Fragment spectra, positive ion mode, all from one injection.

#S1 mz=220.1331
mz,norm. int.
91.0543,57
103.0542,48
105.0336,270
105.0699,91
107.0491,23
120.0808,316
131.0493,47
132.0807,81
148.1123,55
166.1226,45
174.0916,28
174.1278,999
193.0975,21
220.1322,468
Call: The ion is C13H18NO2+. Class: Carboxylic acids and derivatives. (p = 1.00). Retention time: 153 s.
Annotated peaks: 220.1322 C13H18NO2+ (precursor) | 174.1278 C12H16N+ (CH2O2 lost) | 166.1226 C10H16NO+ (C3H2O lost) | 148.1123 C10H14N+ (C3H4O2 lost) | 132.0807 C9H10N+ (C4H8O2 lost) | 131.0493 C9H7O+ (C4H11NO lost) | 120.0808 C8H10N+ | 105.0699 C8H9+ | 105.0336 C7H5O+ | 103.0542 C8H7+ | 91.0543 C7H7+

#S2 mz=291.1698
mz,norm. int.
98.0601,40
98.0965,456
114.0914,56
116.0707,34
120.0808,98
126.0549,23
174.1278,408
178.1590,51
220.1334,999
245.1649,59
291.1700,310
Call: The ion is C16H23N2O3+. Class: Carboxylic acids and derivatives. (p = 0.99). Retention time: 153 s.
Annotated peaks: 291.1700 C16H23N2O3+ (precursor) | 245.1649 C15H21N2O+ (CH2O2 lost) | 220.1334 C13H18NO2+ (C3H5NO lost) | 178.1590 C12H20N+ | 174.1278 C12H16N+ | 120.0808 C8H10N+ | 114.0914 C6H12NO+ | 98.0965 C6H12N+

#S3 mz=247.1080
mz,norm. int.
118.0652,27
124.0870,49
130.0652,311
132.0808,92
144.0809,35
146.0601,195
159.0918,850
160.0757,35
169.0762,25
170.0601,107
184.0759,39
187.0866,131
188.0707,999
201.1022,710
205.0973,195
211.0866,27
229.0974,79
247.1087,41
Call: [M+H]+, C13H14N2O3, CC(=O)NC(Cc1c[nH]c2ccccc12)C(=O)O, N-Acetyltryptophan [level 2] Stereochemistry is not determined. Retention time: 153 s.
Annotated peaks: 247.1087 C13H15N2O3+ (precursor) | 229.0974 C13H13N2O2+ (H2O lost) | 211.0866 C13H11N2O+ (2 H2O lost) | 205.0973 C11H13N2O2+ (C2H2O lost) | 201.1022 C12H13N2O+ (CH2O2 lost) | 188.0707 C11H10NO2+ from *C(Cc1c[nH]c2ccccc12)C(=O)O | 187.0866 C11H11N2O+ (C2H4O2 lost) | 184.0759 C12H10NO+ (CH5NO2 lost) | 170.0601 C11H8NO+ (C2H7NO2 lost) | 169.0762 C11H9N2+ (C2H6O3 lost) | 160.0757 C10H10NO+ (C3H5NO2 lost) | 159.0918 C10H11N2+ tryptophan immonium | 146.0601 C9H8NO+ | 144.0809 C10H10N+ | 132.0808 C9H10N+ from *Cc1c[nH]c2ccccc12 | 130.0652 C9H8N+ indolylmethyl (quinolinium) | 118.0652 C8H8N+ from *c1c[nH]c2ccccc12

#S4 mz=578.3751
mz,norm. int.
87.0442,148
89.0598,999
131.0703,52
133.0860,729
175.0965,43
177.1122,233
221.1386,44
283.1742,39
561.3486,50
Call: Ion C25H56NO13+, likely [M+NH4]+ of C25H52O13; structure open. (p = 1.00). Retention time: 155 s.
Structure candidates for C25H52O13 [M+NH4]+, most likely first: COCCOCCOCCOCCOCCOCCOCCOCCOCCOCCOCCOCCO, p=0.30 | CC(O)COCCOCCOCCOCCOCCOCCOCCOCCOCCOCCOCCO, p=0.13 | OCCCOCCOCCOCCOCCOCCOCCOCCOCCOCCOCCOCCO (in silico), p=0.04 | other, p=0.53
Annotated peaks: 561.3486 C25H53O13+ (NH3 lost) | 221.1386 C10H21O5+ | 177.1122 C8H17O4+ | 175.0965 C8H15O4+ | 133.0860 C6H13O3+ | 131.0703 C6H11O3+ | 89.0598 C4H9O2+ | 87.0442 C4H7O2+

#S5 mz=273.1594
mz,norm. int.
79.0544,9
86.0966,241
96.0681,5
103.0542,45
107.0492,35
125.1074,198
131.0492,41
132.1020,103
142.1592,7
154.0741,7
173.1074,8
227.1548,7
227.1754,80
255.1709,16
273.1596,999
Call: Ion C16H21N2O2+, likely [M+H]+ of C16H20N2O2; structure open. (p = 0.81). Retention time: 156 s.
Annotated peaks: 273.1596 C16H21N2O2+ (precursor) | 132.1020 C6H14NO2+ | 131.0492 C9H7O+ | 125.1074 C7H13N2+ | 107.0492 C7H7O+ | 103.0542 C8H7+ | 86.0966 C5H12N+

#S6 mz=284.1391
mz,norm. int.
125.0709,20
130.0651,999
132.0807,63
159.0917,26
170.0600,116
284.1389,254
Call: Putatively cyclo(L-Trp-L-Pro) (C16H17N3O2, [M+H]+): O=C1NC(Cc2c[nH]c3ccccc23)C(=O)N2CCCC12. Retention time: 157 s.
Annotated peaks: 284.1389 C16H18N3O2+ (precursor) | 170.0600 C11H8NO+ | 159.0917 C10H11N2+ tryptophan immonium | 132.0807 C9H10N+ from *Cc1c[nH]c2ccccc12 | 130.0651 C9H8N+ indolylmethyl (quinolinium) | 125.0709 C6H9N2O+

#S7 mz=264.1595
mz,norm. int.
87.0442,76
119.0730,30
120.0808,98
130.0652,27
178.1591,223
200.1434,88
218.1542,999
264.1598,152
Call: Ion C15H22NO3+, likely [M+H]+ of C15H21NO3; structure open. Class: Carboxylic acids and derivatives. (p = 0.97). Retention time: 157 s.
Annotated peaks: 264.1598 C15H22NO3+ (precursor) | 218.1542 C14H20NO+ (CH2O2 lost) | 200.1434 C14H18N+ (CH2O2 + H2O lost) | 178.1591 C12H20N+ (C3H2O3 lost) | 120.0808 C8H10N+ | 87.0442 C4H7O2+

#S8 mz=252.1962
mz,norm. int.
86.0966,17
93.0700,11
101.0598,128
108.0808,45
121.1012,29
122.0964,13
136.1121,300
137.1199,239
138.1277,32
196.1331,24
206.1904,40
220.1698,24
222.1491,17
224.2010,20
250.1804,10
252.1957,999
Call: The ion is C15H26NO2+. Class: Carboxylic acids and derivatives. (p = 1.00). Retention time: 157 s.
Annotated peaks: 252.1957 C15H26NO2+ (precursor) | 224.2010 C14H26NO+ (CO lost) | 222.1491 C13H20NO2+ (C2H6 lost) | 220.1698 C14H22NO+ (CH4O lost) | 206.1904 C14H24N+ (CH2O2 lost) | 196.1331 C11H18NO2+ (C4H8 lost) | 138.1277 C9H16N+ | 136.1121 C9H14N+ | 122.0964 C8H12N+ | 121.1012 C9H13+ | 108.0808 C7H10N+ | 101.0598 C5H9O2+ | 86.0966 C5H12N+

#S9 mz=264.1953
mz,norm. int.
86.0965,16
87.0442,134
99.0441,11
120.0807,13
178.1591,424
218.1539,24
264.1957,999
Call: The ion is C16H26NO2+. (p = 0.98). Retention time: 159 s.
Annotated peaks: 264.1957 C16H26NO2+ (precursor) | 218.1539 C14H20NO+ (C2H6O lost) | 178.1591 C12H20N+ (C4H6O2 lost) | 87.0442 C4H7O2+

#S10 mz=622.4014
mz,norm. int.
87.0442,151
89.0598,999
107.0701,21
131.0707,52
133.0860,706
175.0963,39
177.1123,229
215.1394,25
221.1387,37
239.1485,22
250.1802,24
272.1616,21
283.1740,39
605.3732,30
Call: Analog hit: dodecaethylene glycol | OCCOCCOCCOCCOCCOCCOCCOCCOCCOCCOCCOCCO | [M+NH4]+ | delta +58.0419 | +C3H6O. 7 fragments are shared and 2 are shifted. So [M+NH4]+ of C27H56O14. Treat the relationship as a lead only. Retention time: 159 s.
Annotated peaks: 605.3732 C27H57O14+ (NH3 lost) | 221.1387 C10H21O5+ | 177.1123 C8H17O4+ | 175.0963 C8H15O4+ | 133.0860 C6H13O3+ | 131.0707 C6H11O3+ | 89.0598 C4H9O2+ | 87.0442 C4H7O2+

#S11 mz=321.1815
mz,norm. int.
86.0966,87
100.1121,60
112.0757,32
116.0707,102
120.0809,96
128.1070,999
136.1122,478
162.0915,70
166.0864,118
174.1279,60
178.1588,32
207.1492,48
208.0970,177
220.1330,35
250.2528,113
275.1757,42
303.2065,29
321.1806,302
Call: Ion C17H25N2O4+, likely [M+H]+ of C17H24N2O4; structure open. Class: Carboxylic acids and derivatives. (p = 0.89). Retention time: 160 s.
Structure candidates for C17H24N2O4 [M+H]+, most likely first: CC(=O)NC(CC(C)C)C(=O)NC(Cc1ccccc1)C(=O)O, p=0.14 | other, p=0.86
Annotated peaks: 321.1806 C17H25N2O4+ (precursor) | 275.1757 C16H23N2O2+ (CH2O2 lost) | 208.0970 C11H14NO3+ | 207.1492 C12H19N2O+ | 174.1279 C12H16N+ | 166.0864 C9H12NO2+ | 162.0915 C10H12NO+ | 136.1122 C9H14N+ | 128.1070 C7H14NO+ | 120.0809 C8H10N+ | 116.0707 C5H10NO2+ | 100.1121 C6H14N+ | 86.0966 C5H12N+

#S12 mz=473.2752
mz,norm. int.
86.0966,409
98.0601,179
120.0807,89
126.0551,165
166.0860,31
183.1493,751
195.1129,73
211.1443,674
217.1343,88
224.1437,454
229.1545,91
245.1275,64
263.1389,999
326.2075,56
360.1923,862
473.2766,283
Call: Ion C25H37N4O5+, likely [M+H]+ of C25H36N4O5; structure open. Class: Polypeptides. (p = 0.99). Retention time: 160 s.
Structure candidates for C25H36N4O5 [M+H]+, most likely first: CCC(C)C(N)C(=O)N1CCCC1C(=O)N1CCCC1C(=O)NC(Cc1ccccc1)C(=O)O (in silico), p=0.10 | CC(C)CC(N)C(=O)N1CCCC1C(=O)N1CCCC1C(=O)NC(Cc1ccccc1)C(=O)O (in silico), p=0.08 | other, p=0.82
Annotated peaks: 473.2766 C25H37N4O5+ (precursor) | 360.1923 C19H26N3O4+ | 326.2075 C16H28N3O4+ | 263.1389 C14H19N2O3+ | 245.1275 C14H17N2O2+ | 229.1545 C11H21N2O3+ | 224.1437 C16H18N+ | 217.1343 C13H17N2O+ | 211.1443 C11H19N2O2+ | 195.1129 C10H15N2O2+ | 183.1493 C10H19N2O+ | 126.0551 C6H8NO2+ | 120.0807 C8H10N+ | 98.0601 C5H8NO+ | 86.0966 C5H12N+

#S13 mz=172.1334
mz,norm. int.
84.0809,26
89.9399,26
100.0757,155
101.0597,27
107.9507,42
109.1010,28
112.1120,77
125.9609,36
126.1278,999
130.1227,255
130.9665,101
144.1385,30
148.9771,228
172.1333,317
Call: The ion is C9H18NO2+. (p = 1.00). Retention time: 162 s.
Annotated peaks: 172.1333 C9H18NO2+ (precursor) | 130.1227 C7H16NO+ (C2H2O lost) | 126.1278 C8H16N+ (CH2O2 lost) | 112.1120 C7H14N+ (C2H4O2 lost) | 100.0757 C5H10NO+ (C4H8O lost)

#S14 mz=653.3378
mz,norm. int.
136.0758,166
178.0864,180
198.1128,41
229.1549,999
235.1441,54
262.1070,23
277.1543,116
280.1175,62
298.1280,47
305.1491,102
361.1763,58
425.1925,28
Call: Ion C31H49N4O11+, likely [M+H]+ of C31H48N4O11; structure open. Class: Carboxylic acids and derivatives. (p = 0.93). Retention time: 163 s.
Structure candidates for C31H48N4O11 [M+H]+, most likely first: CCC(C)C(NC(=O)C1CCCN1C(=O)C(NC(=O)C(Cc1ccc(O)cc1)NCC(=O)C(O)C(O)C(O)CO)C(C)C)C(=O)O (in silico), p=0.05 | CC(C)CC(NC(=O)C1CCCN1C(=O)C(NC(=O)C(Cc1ccc(O)cc1)NCC(=O)C(O)C(O)C(O)CO)C(C)C)C(=O)O (in silico), p=0.05 | other, p=0.90
Annotated peaks: 361.1763 C19H25N2O5+ | 305.1491 C16H21N2O4+ | 298.1280 C14H20NO6+ | 280.1175 C14H18NO5+ | 277.1543 C15H21N2O3+ | 235.1441 C13H19N2O2+ | 229.1549 C11H21N2O3+ | 198.1128 C10H16NO3+ | 178.0864 C10H12NO2+ | 136.0758 C8H10NO+

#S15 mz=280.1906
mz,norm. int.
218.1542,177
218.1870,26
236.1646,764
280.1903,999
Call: The ion is C16H26NO3+. (p = 0.96). Retention time: 163 s.
Annotated peaks: 280.1903 C16H26NO3+ (precursor) | 236.1646 C14H22NO2+ (C2H4O lost) | 218.1542 C14H20NO+ (C2H6O2 lost)

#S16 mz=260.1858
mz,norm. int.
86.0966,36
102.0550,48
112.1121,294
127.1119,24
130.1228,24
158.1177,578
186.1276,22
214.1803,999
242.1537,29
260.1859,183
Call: The ion is C13H26NO4+. (p = 0.99). Retention time: 163 s.
Annotated peaks: 260.1859 C13H26NO4+ (precursor) | 214.1803 C12H24NO2+ (CH2O2 lost) | 158.1177 C8H16NO2+ | 112.1121 C7H14N+ | 102.0550 C4H8NO2+

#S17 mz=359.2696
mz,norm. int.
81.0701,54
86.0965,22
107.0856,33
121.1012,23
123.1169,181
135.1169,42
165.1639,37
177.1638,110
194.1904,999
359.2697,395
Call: The ion is C22H35N2O2+. (p = 0.96). Retention time: 164 s.
Annotated peaks: 359.2697 C22H35N2O2+ (precursor) | 194.1904 C13H24N+ | 177.1638 C13H21+ | 135.1169 C10H15+ | 123.1169 C9H15+ | 81.0701 C6H9+

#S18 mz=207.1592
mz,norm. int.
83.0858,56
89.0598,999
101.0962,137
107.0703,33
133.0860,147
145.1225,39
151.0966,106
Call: Triethylene glycol monobutyl ether, CCCCOCCOCCOCCO; C10H22O4, [M+H]+. No standard was run. (p = 0.98). Retention time: 165 s.
Structure candidates for C10H22O4 [M+H]+, most likely first: Triethylene glycol monobutyl ether, CCCCOCCOCCOCCO, p=0.98 | other, p=0.02
Annotated peaks: 151.0966 C6H15O4+ from *OCCOCCOCCO | 133.0860 C6H13O3+ from *CCOCCOCCO | 101.0962 C6H13O+ from *CCOCCCC | 89.0598 C4H9O2+ from *CCOCCO | 83.0858 C6H11+

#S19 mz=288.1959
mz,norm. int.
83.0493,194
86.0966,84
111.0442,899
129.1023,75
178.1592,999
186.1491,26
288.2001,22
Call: The ion is C18H26NO2+. (p = 0.97). Retention time: 166 s.
Annotated peaks: 178.1592 C12H20N+ | 111.0442 C6H7O2+ | 86.0966 C5H12N+ | 83.0493 C5H7O+

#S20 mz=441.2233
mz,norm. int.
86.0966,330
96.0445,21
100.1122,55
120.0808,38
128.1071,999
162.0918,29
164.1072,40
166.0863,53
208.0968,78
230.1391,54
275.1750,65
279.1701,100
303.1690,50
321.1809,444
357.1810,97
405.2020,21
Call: Ion C21H33N2O8+, likely [M+H]+ of C21H32N2O8; structure open. Class: Carboxylic acids and derivatives. (p = 0.90). Retention time: 166 s.
Structure candidates for C21H32N2O8 [M+H]+, most likely first: CC(C)CC(NC1OC(CO)C(O)C(O)C1O)C(=O)NC(Cc1ccccc1)C(=O)O (in silico), p=0.11 | other, p=0.89
Annotated peaks: 357.1810 C20H25N2O4+ (CH8O4 lost) | 321.1809 C17H25N2O4+ | 303.1690 C17H23N2O3+ | 279.1701 C15H23N2O3+ | 275.1750 C16H23N2O2+ | 230.1391 C11H20NO4+ | 208.0968 C11H14NO3+ | 166.0863 C9H12NO2+ | 164.1072 C10H14NO+ | 128.1071 C7H14NO+ | 100.1122 C6H14N+ | 86.0966 C5H12N+

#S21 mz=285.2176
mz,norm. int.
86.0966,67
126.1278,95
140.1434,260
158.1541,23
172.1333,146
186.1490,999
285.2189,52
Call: The ion is C15H29N2O3+. Class: Carboxylic acids and derivatives. (p = 1.00). Retention time: 167 s.
Annotated peaks: 285.2189 C15H29N2O3+ (precursor) | 186.1490 C10H20NO2+ (C5H9NO lost) | 172.1333 C9H18NO2+ | 140.1434 C9H18N+ | 126.1278 C8H16N+ | 86.0966 C5H12N+

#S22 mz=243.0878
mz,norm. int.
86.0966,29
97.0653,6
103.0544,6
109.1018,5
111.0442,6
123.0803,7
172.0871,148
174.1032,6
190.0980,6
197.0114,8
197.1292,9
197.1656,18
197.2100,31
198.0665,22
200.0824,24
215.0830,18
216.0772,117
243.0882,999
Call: lumichrome, Cc1cc2nc3[nH]c(=O)[nH]c(=O)c3nc2cc1C; C12H10N4O2, [M+H]+. No standard was run. Class: Pteridines and derivatives. (p = 0.91). Retention time: 167 s.
Structure candidates for C12H10N4O2 [M+H]+, most likely first: lumichrome, Cc1cc2nc3[nH]c(=O)[nH]c(=O)c3nc2cc1C, p=0.91 | other, p=0.09
Annotated peaks: 243.0882 C12H11N4O2+ (precursor) | 216.0772 C11H10N3O2+ (HCN lost) | 200.0824 C11H10N3O+ (HNCO lost) | 198.0665 C11H8N3O+ (CH3NO lost) | 172.0871 C10H10N3+ (C2HNO2 lost)

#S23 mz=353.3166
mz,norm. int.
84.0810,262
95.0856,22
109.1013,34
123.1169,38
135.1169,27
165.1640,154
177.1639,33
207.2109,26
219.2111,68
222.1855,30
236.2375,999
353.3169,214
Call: The ion is C21H41N2O2+. (p = 0.99). Retention time: 167 s.
Annotated peaks: 353.3169 C21H41N2O2+ (precursor) | 236.2375 C16H30N+ | 219.2111 C16H27+ | 165.1640 C12H21+ | 84.0810 C5H10N+

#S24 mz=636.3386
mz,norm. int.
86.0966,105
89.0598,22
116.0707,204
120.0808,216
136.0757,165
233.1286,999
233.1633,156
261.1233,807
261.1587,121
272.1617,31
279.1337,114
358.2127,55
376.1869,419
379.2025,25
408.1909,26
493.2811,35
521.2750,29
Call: Ion C34H46N5O7+, likely [M+H]+ of C34H45N5O7; structure open. (p = 1.00). Retention time: 168 s.
Structure candidates for C34H45N5O7 [M+H]+, most likely first: CC(C)CC(NC(=O)C(N)Cc1ccccc1)C(=O)N1CCCC1C(=O)NC(Cc1ccc(O)cc1)C(=O)N1CCCC1C(=O)O (in silico), p=0.06 | CCC(C)C(NC(=O)C(N)Cc1ccccc1)C(=O)N1CCCC1C(=O)NC(Cc1ccc(O)cc1)C(=O)N1CCCC1C(=O)O (in silico), p=0.05 | other, p=0.89
Annotated peaks: 376.1869 C19H26N3O5+ | 358.2127 C20H28N3O3+ | 279.1337 C14H19N2O4+ | 261.1233 C14H17N2O3+ | 233.1286 C13H17N2O2+ | 136.0757 C8H10NO+ | 120.0808 C8H10N+ | 116.0707 C5H10NO2+ | 86.0966 C5H12N+

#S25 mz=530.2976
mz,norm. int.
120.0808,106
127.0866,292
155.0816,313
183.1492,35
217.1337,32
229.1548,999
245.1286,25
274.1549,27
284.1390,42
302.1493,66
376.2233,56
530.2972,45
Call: Ion C27H40N5O6+, likely [M+H]+ of C27H39N5O6; structure open. Class: Polypeptides. (p = 0.98). Retention time: 170 s.
Structure candidates for C27H39N5O6 [M+H]+, most likely first: CCC(C)C(NC(=O)C1CCCN1C(=O)C(Cc1ccccc1)NC(=O)C1CCCN1C(=O)CN)C(=O)O, p=0.49 | CC(C)CC(NC(=O)C1CCCN1C(=O)C(Cc1ccccc1)NC(=O)C1CCCN1C(=O)CN)C(=O)O, p=0.21 | other, p=0.30
Annotated peaks: 530.2972 C27H40N5O6+ (precursor) | 376.2233 C20H30N3O4+ | 302.1493 C16H20N3O3+ | 284.1390 C16H18N3O2+ | 229.1548 C11H21N2O3+ | 155.0816 C7H11N2O2+ | 127.0866 C6H11N2O+ | 120.0808 C8H10N+

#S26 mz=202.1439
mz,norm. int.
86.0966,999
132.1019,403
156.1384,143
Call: Ion C10H20NO3+, likely [M+H]+ of C10H19NO3; structure open. Class: Carboxylic acids and derivatives. (p = 1.00). Retention time: 170 s.
Annotated peaks: 156.1384 C9H18NO+ (CH2O2 lost) | 132.1019 C6H14NO2+ (C4H6O lost) | 86.0966 C5H12N+

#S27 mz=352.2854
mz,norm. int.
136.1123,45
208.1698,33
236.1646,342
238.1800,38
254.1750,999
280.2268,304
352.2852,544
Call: The ion is C21H38NO3+. (p = 0.98). Retention time: 172 s.
Annotated peaks: 352.2852 C21H38NO3+ (precursor) | 280.2268 C17H30NO2+ (C4H8O lost) | 254.1750 C14H24NO3+ (C7H14 lost) | 236.1646 C14H22NO2+ | 136.1123 C9H14N+

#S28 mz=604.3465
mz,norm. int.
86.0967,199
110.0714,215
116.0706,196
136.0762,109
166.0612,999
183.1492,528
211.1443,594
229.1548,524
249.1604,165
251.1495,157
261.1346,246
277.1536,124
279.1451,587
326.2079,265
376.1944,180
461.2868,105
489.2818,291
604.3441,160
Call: Ion C29H46N7O7+, likely [M+H]+ of C29H45N7O7; structure open. Class: Polypeptides. (p = 0.95). Retention time: 173 s.
Annotated peaks: 604.3441 C29H46N7O7+ (precursor) | 489.2818 C24H37N6O5+ | 461.2868 C23H37N6O4+ | 376.1944 C13H26N7O6+ | 249.1604 C14H21N2O2+ | 229.1548 C11H21N2O3+ | 211.1443 C11H19N2O2+ | 183.1492 C10H19N2O+ | 166.0612 C7H8N3O2+ | 136.0762 C8H10NO+ | 116.0706 C5H10NO2+ | 110.0714 C5H8N3+ | 86.0967 C5H12N+

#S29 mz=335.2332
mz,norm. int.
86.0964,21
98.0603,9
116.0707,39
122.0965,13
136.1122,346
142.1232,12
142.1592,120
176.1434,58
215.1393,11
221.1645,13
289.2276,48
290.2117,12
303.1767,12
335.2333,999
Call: The ion is C19H31N2O3+. (p = 0.98). Retention time: 174 s.
Annotated peaks: 335.2333 C19H31N2O3+ (precursor) | 289.2276 C18H29N2O+ (CH2O2 lost) | 176.1434 C12H18N+ | 142.1592 C9H20N+ | 136.1122 C9H14N+ | 116.0707 C5H10NO2+ | 86.0964 C5H12N+

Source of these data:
Organism or sample type: Amycolatopsis
Acquired on: Q-Exactive
Study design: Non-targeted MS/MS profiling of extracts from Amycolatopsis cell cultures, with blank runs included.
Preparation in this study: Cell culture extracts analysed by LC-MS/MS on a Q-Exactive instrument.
Material: cell culture extract
Method: Q-Exactive LC-MS/MS
Study: Amycolatopsis Extracts
Accession: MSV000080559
